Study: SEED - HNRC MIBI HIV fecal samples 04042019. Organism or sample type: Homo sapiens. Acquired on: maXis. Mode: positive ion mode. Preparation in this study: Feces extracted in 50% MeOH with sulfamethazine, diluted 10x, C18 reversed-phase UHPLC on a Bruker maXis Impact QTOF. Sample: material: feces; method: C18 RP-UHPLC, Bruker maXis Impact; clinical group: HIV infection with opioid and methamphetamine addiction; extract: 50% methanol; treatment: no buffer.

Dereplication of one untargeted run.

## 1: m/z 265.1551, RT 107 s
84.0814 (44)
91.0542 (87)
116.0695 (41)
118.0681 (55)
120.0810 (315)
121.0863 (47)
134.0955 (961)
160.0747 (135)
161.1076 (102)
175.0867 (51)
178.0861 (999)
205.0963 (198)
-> Composition C14H21N2O3+; not identified further.

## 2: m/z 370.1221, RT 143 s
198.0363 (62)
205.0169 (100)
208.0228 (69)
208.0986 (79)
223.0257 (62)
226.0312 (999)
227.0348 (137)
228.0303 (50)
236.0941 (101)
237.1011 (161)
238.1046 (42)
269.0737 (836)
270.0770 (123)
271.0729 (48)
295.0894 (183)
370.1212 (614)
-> Likely formula C19H19N3O3S ([M+H]+, ion C19H20N3O3S+).
Ranked candidates for C19H19N3O3S [M+H]+: O=C(O)CN1CCN(C2=Nc3ccc(O)cc3Sc3ccccc32)CC1 (in silico) (20%) | something else (80%)

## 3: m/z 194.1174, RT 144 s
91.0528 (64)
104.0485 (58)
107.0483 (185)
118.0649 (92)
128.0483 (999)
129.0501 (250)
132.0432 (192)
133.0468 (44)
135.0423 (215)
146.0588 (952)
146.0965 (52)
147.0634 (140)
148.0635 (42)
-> Composition C11H16NO2+; not identified further.

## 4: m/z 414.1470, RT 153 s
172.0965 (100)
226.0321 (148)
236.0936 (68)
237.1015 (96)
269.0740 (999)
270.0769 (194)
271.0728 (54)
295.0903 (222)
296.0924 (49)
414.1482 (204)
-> Likely formula C21H23N3O4S ([M+H]+, ion C21H24N3O4S+).
Ranked candidates for C21H23N3O4S [M+H]+: O=C(O)COCCN1CCN(C2=Nc3ccc(O)cc3Sc3ccccc32)CC1 (in silico) (17%) | something else (83%)

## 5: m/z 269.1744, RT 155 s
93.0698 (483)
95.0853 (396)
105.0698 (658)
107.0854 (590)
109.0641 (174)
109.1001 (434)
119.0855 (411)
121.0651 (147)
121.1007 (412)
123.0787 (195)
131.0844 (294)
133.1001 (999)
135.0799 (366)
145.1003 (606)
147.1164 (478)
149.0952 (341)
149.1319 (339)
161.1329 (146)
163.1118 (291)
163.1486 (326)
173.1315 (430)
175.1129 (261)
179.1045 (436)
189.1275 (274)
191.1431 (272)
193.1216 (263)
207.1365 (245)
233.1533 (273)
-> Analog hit: artemisinin | CC1CCC2C(C)C(=O)OC3OC4(C)CCC1C32OO4 | [M+H]+ | delta -13.9793 | +H2 -O. So [M+H]+ of C15H24O4. The link is tentative.

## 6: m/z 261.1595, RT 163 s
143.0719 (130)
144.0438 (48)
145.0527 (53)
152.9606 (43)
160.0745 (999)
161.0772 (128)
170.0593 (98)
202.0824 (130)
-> Composition C15H21N2O2+; not identified further. This ion alone may not settle the call.

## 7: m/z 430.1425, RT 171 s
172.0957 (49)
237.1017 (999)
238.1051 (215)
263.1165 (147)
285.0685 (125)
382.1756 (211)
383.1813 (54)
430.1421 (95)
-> Likely formula C21H23N3O5S ([M+H]+, ion C21H24N3O5S+). Class: Benzothiazepines.
Ranked candidates for C21H23N3O5S [M+H]+: O=C(O)COCCN1CCN(C2=Nc3ccc(O)cc3S(=O)c3ccccc32)CC1 (in silico) (20%) | something else (80%)

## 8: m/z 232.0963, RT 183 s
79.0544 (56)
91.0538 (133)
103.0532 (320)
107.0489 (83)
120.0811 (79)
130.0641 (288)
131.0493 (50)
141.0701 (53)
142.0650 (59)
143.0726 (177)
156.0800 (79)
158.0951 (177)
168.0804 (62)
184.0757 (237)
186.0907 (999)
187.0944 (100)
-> Likely formula C13H13NO3 ([M+H]+, ion C13H14NO3+).
Ranked candidates for C13H13NO3 [M+H]+: 2-(furan-2-ylamino)-3-phenylpropanoic acid, O=C(O)C(Cc1ccccc1)Nc1ccco1 (14%) | O=C(O)C(Cc1ccccc1)N1CC=CC1=O (in silico) (14%) | 2-(but-3-ynoylamino)-3-phenylpropanoic acid, C#CCC(=O)NC(Cc1ccccc1)C(=O)O (3%) | something else (69%)

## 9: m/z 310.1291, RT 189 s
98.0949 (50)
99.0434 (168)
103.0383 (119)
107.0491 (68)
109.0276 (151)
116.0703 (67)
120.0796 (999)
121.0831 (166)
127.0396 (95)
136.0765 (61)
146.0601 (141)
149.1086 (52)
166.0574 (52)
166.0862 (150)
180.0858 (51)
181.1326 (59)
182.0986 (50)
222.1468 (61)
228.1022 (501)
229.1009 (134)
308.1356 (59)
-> Likely formula C15H19NO6 ([M+H]+, ion C15H20NO6+).
Ranked candidates for C15H19NO6 [M+H]+: CC(O)(CC(=O)O)CC(=O)NC(Cc1ccccc1)C(=O)O (in silico) (20%) | something else (80%)

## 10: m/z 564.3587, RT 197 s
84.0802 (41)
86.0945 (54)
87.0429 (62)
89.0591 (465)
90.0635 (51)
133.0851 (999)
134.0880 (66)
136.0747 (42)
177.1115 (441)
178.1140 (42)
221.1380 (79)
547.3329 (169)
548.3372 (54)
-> Composition C24H54NO13+; not identified further. Class: Organooxygen compounds.

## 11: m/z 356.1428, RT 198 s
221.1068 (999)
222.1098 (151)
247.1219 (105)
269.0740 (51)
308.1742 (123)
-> Likely formula C19H21N3O2S ([M+H]+, ion C19H22N3O2S+). Class: Benzothiazepines.
Ranked candidates for C19H21N3O2S [M+H]+: O=S1c2ccccc2N=C(N2CCN(CCO)CC2)c2ccccc21 (in silico) (22%) | something else (78%)

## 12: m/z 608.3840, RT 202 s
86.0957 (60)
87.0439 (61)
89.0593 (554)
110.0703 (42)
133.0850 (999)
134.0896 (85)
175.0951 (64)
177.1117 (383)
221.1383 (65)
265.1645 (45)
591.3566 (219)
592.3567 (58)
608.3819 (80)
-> Composition C26H58NO14+; not identified further.

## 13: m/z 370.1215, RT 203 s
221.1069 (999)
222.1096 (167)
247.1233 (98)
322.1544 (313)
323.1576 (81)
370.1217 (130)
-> Likely formula C19H19N3O3S ([M+H]+, ion C19H20N3O3S+). Class: Benzothiazepines.
Ranked candidates for C19H19N3O3S [M+H]+: O=C(O)CN1CCN(C2=Nc3ccccc3S(=O)c3ccccc32)CC1 (in silico) (22%) | something else (78%)

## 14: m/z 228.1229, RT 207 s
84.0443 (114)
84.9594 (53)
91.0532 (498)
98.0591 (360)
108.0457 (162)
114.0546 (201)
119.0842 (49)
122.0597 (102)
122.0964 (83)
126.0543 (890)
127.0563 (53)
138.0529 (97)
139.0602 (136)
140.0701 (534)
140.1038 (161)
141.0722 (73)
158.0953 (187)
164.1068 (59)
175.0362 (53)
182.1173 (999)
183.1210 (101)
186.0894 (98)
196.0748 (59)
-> Likely formula C11H17NO4 ([M+H]+, ion C11H18NO4+).

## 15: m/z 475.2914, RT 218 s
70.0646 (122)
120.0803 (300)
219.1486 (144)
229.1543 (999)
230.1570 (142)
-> Composition C25H39N4O5+; not identified further.

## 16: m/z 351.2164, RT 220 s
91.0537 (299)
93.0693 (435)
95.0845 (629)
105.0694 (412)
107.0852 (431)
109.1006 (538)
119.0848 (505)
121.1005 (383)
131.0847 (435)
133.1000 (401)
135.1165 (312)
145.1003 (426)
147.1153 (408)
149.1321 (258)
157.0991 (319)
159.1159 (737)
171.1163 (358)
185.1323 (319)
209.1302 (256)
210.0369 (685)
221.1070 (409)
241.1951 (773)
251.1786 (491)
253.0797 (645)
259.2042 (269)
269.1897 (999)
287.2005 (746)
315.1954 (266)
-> Likely formula C20H30O5 ([M+H]+, ion C20H31O5+).

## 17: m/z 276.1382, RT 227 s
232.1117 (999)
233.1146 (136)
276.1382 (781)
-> Composition C19H18NO+; not identified further.
Ranked candidates for C19H18NO [M]+: OCC[n+]1ccc(-c2ccccc2)cc1-c1ccccc1 (in silico) (11%) | OCC[n+]1cc(-c2ccccc2)cc(-c2ccccc2)c1 (in silico) (3%) | something else (86%)

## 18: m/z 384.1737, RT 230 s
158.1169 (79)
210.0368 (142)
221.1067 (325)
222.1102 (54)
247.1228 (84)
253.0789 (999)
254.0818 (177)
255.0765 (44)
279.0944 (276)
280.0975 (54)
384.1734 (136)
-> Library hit: Quetiapine; C21H25N3O2S; [M+H]+; OCCOCCN1CCN(C2=Nc3ccccc3Sc3ccccc32)CC1.

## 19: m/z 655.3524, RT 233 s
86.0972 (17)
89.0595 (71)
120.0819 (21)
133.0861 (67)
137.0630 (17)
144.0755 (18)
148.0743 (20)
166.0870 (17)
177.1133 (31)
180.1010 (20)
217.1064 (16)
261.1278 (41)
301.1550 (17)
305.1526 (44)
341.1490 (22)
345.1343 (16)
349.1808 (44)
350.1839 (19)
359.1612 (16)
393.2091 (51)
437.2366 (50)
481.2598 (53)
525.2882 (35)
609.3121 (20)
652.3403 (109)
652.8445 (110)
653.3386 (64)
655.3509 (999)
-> Unknown.

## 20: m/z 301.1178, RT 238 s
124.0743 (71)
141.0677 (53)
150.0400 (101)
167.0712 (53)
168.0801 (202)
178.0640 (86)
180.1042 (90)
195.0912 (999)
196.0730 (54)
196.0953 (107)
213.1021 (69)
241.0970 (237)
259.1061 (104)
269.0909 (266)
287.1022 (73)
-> Likely formula C16H16N2O4 ([M+H]+, ion C16H17N2O4+). Class: Carboxylic acids and derivatives.
Ranked candidates for C16H16N2O4 [M+H]+: COC(=O)c1ccc(NC(Cc2ccccc2)C(=O)O)cn1 (in silico) (22%) | something else (78%)

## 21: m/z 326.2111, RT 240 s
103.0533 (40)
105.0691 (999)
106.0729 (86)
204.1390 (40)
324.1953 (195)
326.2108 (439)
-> Best ion formula, uncertain: C21H28NO2+.

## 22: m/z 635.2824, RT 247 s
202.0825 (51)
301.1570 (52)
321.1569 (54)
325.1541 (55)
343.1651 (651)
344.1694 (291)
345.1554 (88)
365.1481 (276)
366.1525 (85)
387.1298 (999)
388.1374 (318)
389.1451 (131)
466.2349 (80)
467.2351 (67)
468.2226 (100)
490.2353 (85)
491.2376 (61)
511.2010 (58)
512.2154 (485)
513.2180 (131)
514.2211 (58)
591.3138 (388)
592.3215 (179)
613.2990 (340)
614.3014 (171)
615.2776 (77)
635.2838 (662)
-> No annotation.
